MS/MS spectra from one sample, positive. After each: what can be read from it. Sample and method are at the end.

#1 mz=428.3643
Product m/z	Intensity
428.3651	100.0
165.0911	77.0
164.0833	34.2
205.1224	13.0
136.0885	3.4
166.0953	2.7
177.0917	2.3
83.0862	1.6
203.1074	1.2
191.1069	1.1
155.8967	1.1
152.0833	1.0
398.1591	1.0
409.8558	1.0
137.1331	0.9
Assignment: Not annotated. RT 551 s.

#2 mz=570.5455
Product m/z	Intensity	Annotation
552.5356	100.0	C35H70NO3+ loss of H2O
284.2949	35.7	C18H38NO+
266.2844	23.1	C18H36N+
534.5251	20.1	C35H68NO2+ loss of 2 H2O
570.5469	11.9	C35H72NO4+ precursor
95.0861	11.8	C7H11+
81.0705	9.6	C6H9+
109.1017	7.1	C8H13+
298.3106	6.7	C19H40NO+
97.1018	6.4	C7H13+
83.0863	5.7	C6H11+
268.2637	5.6	C17H34NO+
326.3059	5.5	C20H40NO2+
280.3003	5.2	C19H38N+
254.2848	4.5	C17H36N+
302.3057	4.0	C18H40NO2+
286.2751	3.5
123.1172	2.7
Assignment: C35H72NO4+; most likely C35H71NO4 as [M+H]+. No structure assigned. RT 557 s.

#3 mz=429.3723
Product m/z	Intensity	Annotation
165.0911	100.0	C10H13O2+
429.3728	89.7	C29H49O2+ precursor
203.1068	25.0	C13H15O2+
163.1117	23.6	C11H15O+
149.0962	18.2	C10H13O+
204.1102	18.0
205.1225	17.6	C13H17O2+
191.1070	16.5	C12H15O2+
179.1065	15.9	C11H15O2+
177.0913	14.7	C11H13O2+
219.1381	9.0	C14H19O2+
175.1118	7.0	C12H15O+
95.0860	6.2	C7H11+
81.0705	6.0	C6H9+
83.0862	5.5	C6H11+
109.1014	4.4	C8H13+
85.1016	4.3	C6H13+
201.1274	4.1	C14H17O+
Assignment: The ion is C29H49O2+. RT 558 s.

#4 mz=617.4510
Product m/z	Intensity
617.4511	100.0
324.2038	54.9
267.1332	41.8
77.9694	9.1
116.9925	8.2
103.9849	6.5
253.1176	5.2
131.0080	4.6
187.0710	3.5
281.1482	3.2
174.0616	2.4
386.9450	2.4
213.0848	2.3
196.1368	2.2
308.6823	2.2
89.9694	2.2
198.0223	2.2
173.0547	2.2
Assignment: Not annotated. RT 561 s.

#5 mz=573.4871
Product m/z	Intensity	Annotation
573.4885	100.0	C37H65O4+ precursor
81.0705	19.3	C6H9+
95.0861	19.1	C7H11+
109.1018	13.2	C8H13+
119.0861	12.1	C9H11+
93.0705	11.6	C7H9+
135.1171	11.4	C10H15+
555.4767	11.2	C37H63O3+ loss of H2O
121.1015	10.4	C9H13+
107.0863	9.9	C8H11+
97.1017	9.7	C7H13+
133.1015	8.5	C10H13+
105.0701	7.4	C8H9+
523.4532	6.9	C36H59O2+ loss of CH6O2
175.1486	6.6	C13H19+
147.1170	6.3	C11H15+
123.1170	6.2	C9H15+
131.0859	6.1	C10H11+
Assignment: The ion is C37H65O4+. RT 561 s.

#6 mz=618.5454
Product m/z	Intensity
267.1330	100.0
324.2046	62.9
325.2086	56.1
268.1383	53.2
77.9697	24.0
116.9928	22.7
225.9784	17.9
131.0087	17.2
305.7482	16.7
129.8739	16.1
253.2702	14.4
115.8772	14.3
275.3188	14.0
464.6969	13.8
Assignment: Unassigned. RT 562 s.

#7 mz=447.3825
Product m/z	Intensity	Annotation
97.1017	100.0	C7H13+
165.0912	93.1	C10H13O2+
447.3844	86.3	C29H51O3+ precursor
83.0862	75.6	C6H11+
111.1172	74.4	C8H15+
181.0861	62.2	C10H13O3+
85.1018	35.8	C6H13+
429.3736	23.4	C29H49O2+ loss of H2O
125.1329	20.4	C9H17+
139.0750	19.1	C8H11O2+
151.0752	17.1	C9H11O2+
153.0916	16.4	C9H13O2+
205.1235	15.9	C13H17O2+
177.0915	14.8	C11H13O2+
169.0869	14.8	C9H13O3+
191.1074	11.2	C12H15O2+
81.0708	11.2	C6H9+
135.0811	10.9	C9H11O+
Assignment: The ion is C29H51O3+. RT 563 s.

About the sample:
Sample origin: Mus musculus
Instrument: Q Exactive
Preparation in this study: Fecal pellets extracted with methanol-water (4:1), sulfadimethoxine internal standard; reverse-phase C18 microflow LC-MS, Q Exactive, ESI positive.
Time: day 75
Treatment: iron-deficient diet
Health: healthy
Material: feces
Diet phase: returned to normal diet
Extract: methanol-water (4:1)
Method: C18 reverse phase, ESI positive, Q Exactive, microflow
Data set: 09182020 Mouse diet study microflow
